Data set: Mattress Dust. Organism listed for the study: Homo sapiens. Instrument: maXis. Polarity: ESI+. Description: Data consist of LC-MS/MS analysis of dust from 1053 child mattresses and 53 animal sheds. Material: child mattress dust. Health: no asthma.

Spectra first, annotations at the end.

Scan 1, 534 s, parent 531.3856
# dominant
531.386 [C27H56NaO8+ (precursor)]
# minor
311.295 [C20H39O2+],312.296,433.151
Scan 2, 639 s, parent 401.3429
# dominant
401.342 [C27H45O2+ (precursor)]
# intermediate
383.332 [C27H43O+ (loss of H2O)],175.112 [C12H15O+],159.117 [C12H15+],149.132 [C11H17+],366.321,121.101 [C9H13+],107.085 [C8H11+],109.101 [C8H13+],173.132 [C13H17+],365.323 [C27H41+ (loss of 2 H2O)]
# minor
163.113 [C11H15O+],135.115 [C10H15+],145.101 [C11H13+]
Scan 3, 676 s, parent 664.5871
# dominant
309.280 [C20H37O2+],281.248 [C18H33O2+],664.588 [C41H78NO5+ (precursor)],283.265 [C18H35O2+]
# intermediate
307.262 [C20H35O2+],282.250,310.283
# minor
284.269,308.269
Scan 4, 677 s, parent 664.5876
# dominant
309.279 [C20H37O2+],281.249 [C18H33O2+],283.263 [C18H35O2+],307.263 [C20H35O2+],664.586 [C41H78NO5+ (precursor)]
# intermediate
310.283,284.267,282.253,308.266
# minor
311.288

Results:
1 (531.3856): Ion C27H56NaO8+, likely [M+Na]+ of C27H56O8; structure open. Likely class: Organooxygen compounds. Another ion of the same compound would help confirm this. Confidence 0.93.
2 (401.3429): Ion formula C27H45O2+; adduct and structure open. Likely class: Steroids and steroid derivatives.
Candidates for C27H44O2 [M+H]+, with the chance of each: 7-Oxocholesterol, CC(C)CCCC(C)C1CCC2C3C(=O)C=C4CC(O)CCC4(C)C3CCC12C: 0.50; alfacalcidol, C=C1C(=CC=C2CCCC3(C)C2CCC3C(C)CCCC(C)C)CC(O)CC1O: 0.08; Colestolone, CC(C)CCCC(C)C1CC(=O)C2=C3CCC4CC(O)CCC4(C)C3CCC21C: 0.04; not listed: 0.38
3 (664.5871): Best ion formula, uncertain: C41H78NO5+.
4 (664.5876): Best ion formula, uncertain: C41H78NO5+.
